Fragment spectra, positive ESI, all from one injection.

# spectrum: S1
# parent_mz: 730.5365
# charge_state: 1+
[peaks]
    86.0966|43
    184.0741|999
Composition C40H77NO8P+; not identified further. Class: Glycerophospholipids. tR 7.2 min. Collision energy 27.5.
Peaks: 86.0966 C5H12N+; 184.0741 C5H15NO4P+

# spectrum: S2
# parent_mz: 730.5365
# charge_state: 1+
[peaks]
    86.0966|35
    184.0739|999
Composition C40H77NO8P+; not identified further. Class: Glycerophospholipids. tR 7.6 min. Collision energy 27.5.
Peaks: 184.0739 C5H15NO4P+

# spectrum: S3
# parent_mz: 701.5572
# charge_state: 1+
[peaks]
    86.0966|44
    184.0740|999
SM 34:2;O2, C39H77N2O6P, [M+H]+; sphingomyelin by its class-specific fragments. Sum composition; the individual chains are not resolved. tR 7.1 min. Collision energy 27.5.
Peaks: 86.0966 C5H12N+; 184.0740 C5H15NO4P+

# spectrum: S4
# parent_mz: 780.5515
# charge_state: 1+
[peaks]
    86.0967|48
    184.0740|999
Level 3: PC 36:5 | C44H78NO8P | [M+H]+. Only the total of carbons and double bonds is known. tR 7.7 min. Collision energy 27.5.
Peaks: 86.0967 C5H12N+; 184.0740 C5H15NO4P+

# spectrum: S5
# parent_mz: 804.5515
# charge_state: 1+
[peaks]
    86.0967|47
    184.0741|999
C46H79NO8P+; most likely C46H78NO8P as [M+H]+. No structure assigned. Class: Glycerophospholipids. tR 7.0 min. Collision energy 27.5.
Peaks: 86.0967 C5H12N+; 184.0741 C5H15NO4P+

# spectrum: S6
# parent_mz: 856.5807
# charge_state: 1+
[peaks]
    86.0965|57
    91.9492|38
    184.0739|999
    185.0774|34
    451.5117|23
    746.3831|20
phosphatidylcholine; PC 42:9; C50H82NO8P; [M+H]+. Sum composition; the individual chains are not resolved. tR 7.5 min. Collision energy 27.5.
Peaks: 86.0965 C5H12N+; 184.0739 C5H15NO4P+

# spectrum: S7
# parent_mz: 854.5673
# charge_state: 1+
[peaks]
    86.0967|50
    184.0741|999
Lipid PC 42:10 (C50H80NO8P, [M+H]+); chains and positions are not fixed. tR 7.0 min. Collision energy 27.5.
Peaks: 86.0967 C5H12N+; 184.0741 C5H15NO4P+

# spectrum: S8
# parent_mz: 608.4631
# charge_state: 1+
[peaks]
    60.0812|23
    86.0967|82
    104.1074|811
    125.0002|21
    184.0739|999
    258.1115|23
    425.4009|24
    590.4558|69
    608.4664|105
Level 3: LPC 24:0 | C32H66NO7P | [M+H]+. tR 7.4 min. Collision energy 27.5.
Peaks: 86.0967 C5H12N+; 104.1074 C5H14NO+; 184.0739 C5H15NO4P+; 590.4558 C32H65NO6P+; 608.4664 C32H67NO7P+ precursor

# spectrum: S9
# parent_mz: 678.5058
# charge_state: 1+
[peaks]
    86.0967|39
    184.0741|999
C36H73NO8P+; most likely C36H72NO8P as [M+H]+. No structure assigned. Class: Glycerophospholipids. tR 7.3 min. Collision energy 27.5.
Peaks: 184.0741 C5H15NO4P+

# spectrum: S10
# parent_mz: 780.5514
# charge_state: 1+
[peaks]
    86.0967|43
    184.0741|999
C44H79NO8P+; most likely C44H78NO8P as [M+H]+. No structure assigned. tR 7.4 min. Collision energy 27.5.
Peaks: 86.0967 C5H12N+; 184.0741 C5H15NO4P+

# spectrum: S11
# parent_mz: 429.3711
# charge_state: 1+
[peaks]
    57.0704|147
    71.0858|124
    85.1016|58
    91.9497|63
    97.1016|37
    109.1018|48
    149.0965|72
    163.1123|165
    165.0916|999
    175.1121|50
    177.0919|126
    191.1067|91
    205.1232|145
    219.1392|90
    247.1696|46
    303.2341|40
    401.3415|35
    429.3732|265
Composition C29H49O2+; not identified further. Class: Prenol lipids. tR 7.4 min. Collision energy 27.5.
Peaks: 57.0704 C4H9+; 71.0858 C5H11+; 85.1016 C6H13+; 109.1018 C8H13+; 149.0965 C10H13O+; 163.1123 C11H15O+; 165.0916 C10H13O2+; 175.1121 C12H15O+; 177.0919 C11H13O2+; 191.1067 C12H15O2+; 205.1232 C13H17O2+; 219.1392 C14H19O2+; 247.1696 C16H23O2+; 303.2341 C20H31O2+; 429.3732 C29H49O2+ precursor
Candidates, with the chance of each: Cc1c(C)c2c(c(C)c1O)C=CC(C)(CCCC(C)CCCC(C)CCCC(C)C)O2 as [M+H]+, p=0.12; Tocopherylquinone, CC1=C(C)C(=O)C(CCC(C)(O)CCCC(C)CCCC(C)CCCC(C)C)=C(C)C1=O as [M+H-H2O]+, p=0.09; Cc1c(C)c2c(c(C)c1O)CCC(C)(CCCC(C)CCCC(C)CCCC(C)(C)O)O2 as [M+H-H2O]+, p=0.04; 13-hydroxy-alpha-tocopherol, Cc1c(C)c2c(c(C)c1O)CCC(C)(CCCC(C)CCCC(C)CCCC(C)CO)O2 as [M+H-H2O]+, p=0.03; none of these, p=0.72

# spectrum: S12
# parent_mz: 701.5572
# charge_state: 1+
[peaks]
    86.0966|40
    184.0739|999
C39H78N2O6P+; most likely C39H77N2O6P as [M+H]+. No structure assigned. Class: Sphingolipids. tR 7.5 min. Collision energy 27.5.
Peaks: 86.0966 C5H12N+; 184.0739 C5H15NO4P+

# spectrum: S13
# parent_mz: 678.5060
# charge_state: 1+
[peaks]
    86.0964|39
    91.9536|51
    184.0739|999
PC 28:0, C36H72NO8P, [M+H]+; phosphatidylcholine by its class-specific fragments. tR 7.7 min. Collision energy 27.5.
Peaks: 184.0739 C5H15NO4P+

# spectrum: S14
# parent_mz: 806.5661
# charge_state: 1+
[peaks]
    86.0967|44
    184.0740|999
Lipid PC 38:6 (C46H80NO8P, [M+H]+); chains and positions are not fixed. tR 7.6 min. Collision energy 27.5.
Peaks: 86.0967 C5H12N+; 184.0740 C5H15NO4P+

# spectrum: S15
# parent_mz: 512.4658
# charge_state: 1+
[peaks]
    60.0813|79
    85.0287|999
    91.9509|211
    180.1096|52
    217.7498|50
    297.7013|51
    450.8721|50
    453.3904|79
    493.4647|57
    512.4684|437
acylcarnitine; CAR 24:0; C31H61NO4; [M+H]+. tR 7.0 min. Collision energy 27.5.
Peaks: 60.0813 C3H10N+; 85.0287 C4H5O2+; 512.4684 C31H62NO4+ precursor

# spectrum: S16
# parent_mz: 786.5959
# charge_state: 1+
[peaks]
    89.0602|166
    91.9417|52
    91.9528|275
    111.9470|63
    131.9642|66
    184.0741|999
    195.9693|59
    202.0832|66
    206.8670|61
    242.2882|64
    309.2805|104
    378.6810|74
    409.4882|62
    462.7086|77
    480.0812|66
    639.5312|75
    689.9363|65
Lipid: PC 36:2 (C44H84NO8P, [M+H]+). tR 7.0 min. Collision energy 27.5.
Peaks: 184.0741 C5H15NO4P+; 202.0832 C5H17NO5P+; 309.2805 C20H37O2+

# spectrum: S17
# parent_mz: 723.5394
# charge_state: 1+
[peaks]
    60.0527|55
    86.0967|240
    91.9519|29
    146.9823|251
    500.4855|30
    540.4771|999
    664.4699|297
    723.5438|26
Lipid SM 34:2;O2 (C39H77N2O6P, [M+Na]+); chains and positions are not fixed. tR 7.4 min. Collision energy 27.5.
Peaks: 86.0967 C5H12N+; 146.9823 C2H5NaO4P+; 664.4699 C36H68NNaO6P+; 723.5438 C39H77N2NaO6P+ precursor

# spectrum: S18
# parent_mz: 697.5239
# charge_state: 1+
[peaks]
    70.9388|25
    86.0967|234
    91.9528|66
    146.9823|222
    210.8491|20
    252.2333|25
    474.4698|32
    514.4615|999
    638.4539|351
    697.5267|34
Lipid SM 32:1;O2 (C37H75N2O6P, [M+Na]+); chains and positions are not fixed. tR 7.2 min. Collision energy 27.5.
Peaks: 86.0967 C5H12N+; 146.9823 C2H5NaO4P+; 638.4539 C34H66NNaO6P+; 697.5267 C37H75N2NaO6P+ precursor

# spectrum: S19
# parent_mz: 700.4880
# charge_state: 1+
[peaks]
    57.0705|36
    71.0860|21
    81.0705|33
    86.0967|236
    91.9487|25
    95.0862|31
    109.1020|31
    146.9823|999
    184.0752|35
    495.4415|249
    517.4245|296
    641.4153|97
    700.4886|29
[M+Na]+ of PC 28:0, C36H72NO8P; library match, given at the level the spectrum supports. (phosphatidylcholine). tR 7.3 min. Collision energy 27.5.
Peaks: 57.0705 C4H9+; 71.0860 C5H11+; 81.0705 C6H9+; 86.0967 C5H12N+; 95.0862 C7H11+; 109.1020 C8H13+; 146.9823 C2H5NaO4P+; 700.4886 C36H72NNaO8P+ precursor

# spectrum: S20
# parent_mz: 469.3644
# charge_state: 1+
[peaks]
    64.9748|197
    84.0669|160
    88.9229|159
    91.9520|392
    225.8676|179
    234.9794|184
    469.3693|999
No confident match or formula. tR 7.0 min. Collision energy 27.5.

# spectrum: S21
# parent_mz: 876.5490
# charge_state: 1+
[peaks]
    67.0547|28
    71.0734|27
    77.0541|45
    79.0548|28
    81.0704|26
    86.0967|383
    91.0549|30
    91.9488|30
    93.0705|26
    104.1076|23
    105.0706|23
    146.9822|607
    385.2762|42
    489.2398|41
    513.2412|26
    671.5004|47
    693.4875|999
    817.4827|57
C50H80NNaO8P+; most likely C50H80NO8P as [M+Na]+. No structure assigned. tR 7.1 min. Collision energy 27.5.
Peaks: 86.0967 C5H12N+; 146.9822 C2H5NaO4P+; 817.4827 C47H71NaO8P+

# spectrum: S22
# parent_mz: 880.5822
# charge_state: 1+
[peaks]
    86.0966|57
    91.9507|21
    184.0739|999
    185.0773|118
phosphatidylcholine; PC 44:11; C52H82NO8P; [M+H]+. Only the total of carbons and double bonds is known. tR 7.6 min. Collision energy 27.5.
Peaks: 86.0966 C5H12N+; 184.0739 C5H15NO4P+

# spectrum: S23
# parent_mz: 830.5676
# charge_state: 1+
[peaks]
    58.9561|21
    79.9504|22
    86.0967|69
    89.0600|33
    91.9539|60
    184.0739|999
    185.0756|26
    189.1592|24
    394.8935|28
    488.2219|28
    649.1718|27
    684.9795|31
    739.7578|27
Lipid: PC 40:8 (C48H80NO8P, [M+H]+). Only the total of carbons and double bonds is known. tR 7.1 min. Collision energy 27.5.
Peaks: 86.0967 C5H12N+; 184.0739 C5H15NO4P+

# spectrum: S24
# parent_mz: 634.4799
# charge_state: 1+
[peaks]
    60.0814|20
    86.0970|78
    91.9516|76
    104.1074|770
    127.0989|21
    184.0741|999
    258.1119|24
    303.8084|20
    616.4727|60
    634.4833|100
C34H69NO7P+; most likely C34H68NO7P as [M+H]+. No structure assigned. Class: Glycerophospholipids. tR 7.2 min. Collision energy 27.5.
Peaks: 86.0970 C5H12N+; 104.1074 C5H14NO+; 184.0741 C5H15NO4P+; 616.4727 C34H67NO6P+; 634.4833 C34H69NO7P+ precursor

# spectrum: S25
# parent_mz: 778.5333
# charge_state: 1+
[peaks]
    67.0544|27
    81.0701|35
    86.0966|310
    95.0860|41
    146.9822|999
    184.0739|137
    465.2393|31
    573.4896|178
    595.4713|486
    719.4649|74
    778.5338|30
Composition C42H78NNaO8P+; not identified further. Class: Glycerophospholipids. tR 7.7 min. Collision energy 27.5.
Peaks: 86.0966 C5H12N+; 95.0860 C7H11+; 146.9822 C2H5NaO4P+; 719.4649 C39H69NaO8P+; 778.5338 C42H78NNaO8P+ precursor

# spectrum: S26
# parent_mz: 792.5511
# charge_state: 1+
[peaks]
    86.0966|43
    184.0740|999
Best ion formula, uncertain: C45H79NO8P+. tR 7.6 min. Collision energy 27.5.
Peaks: 86.0966 C5H12N+; 184.0740 C5H15NO4P+

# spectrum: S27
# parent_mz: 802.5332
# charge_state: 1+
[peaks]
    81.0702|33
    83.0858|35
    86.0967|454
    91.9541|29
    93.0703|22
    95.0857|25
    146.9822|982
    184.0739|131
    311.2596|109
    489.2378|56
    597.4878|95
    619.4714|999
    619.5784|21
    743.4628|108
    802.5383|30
Lipid PC 36:5 (C44H78NO8P, [M+Na]+); chains and positions are not fixed. tR 7.5 min. Collision energy 27.5.
Peaks: 86.0967 C5H12N+; 146.9822 C2H5NaO4P+; 489.2378 C25H39NaO6P+; 743.4628 C41H69NaO8P+; 802.5383 C44H78NNaO8P+ precursor

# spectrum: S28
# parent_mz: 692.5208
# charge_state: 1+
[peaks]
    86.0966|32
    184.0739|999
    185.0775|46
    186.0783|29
PC 29:0, C37H74NO8P, [M+H]+; phosphatidylcholine by its class-specific fragments. Sum composition; the individual chains are not resolved. tR 7.7 min. Collision energy 27.5.
Peaks: 184.0739 C5H15NO4P+

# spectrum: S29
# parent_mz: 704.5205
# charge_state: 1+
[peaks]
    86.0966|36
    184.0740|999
Lipid PC 30:1 (C38H74NO8P, [M+H]+); chains and positions are not fixed. tR 7.4 min. Collision energy 27.5.
Peaks: 184.0740 C5H15NO4P+

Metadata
Species: Mus musculus
Instrument: Thermo Q Exactive Orbitrap
Study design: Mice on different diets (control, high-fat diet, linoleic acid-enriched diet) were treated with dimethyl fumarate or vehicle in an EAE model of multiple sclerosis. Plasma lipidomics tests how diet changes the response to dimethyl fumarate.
Treatment: dimethyl fumarate
Medium: linoleic acid-enriched diet
Material: blood plasma
Sample: diet: LA; chromatography: Reversed phase; Thermo Acclaim C30 (150 x 2.1mm,3um)
Data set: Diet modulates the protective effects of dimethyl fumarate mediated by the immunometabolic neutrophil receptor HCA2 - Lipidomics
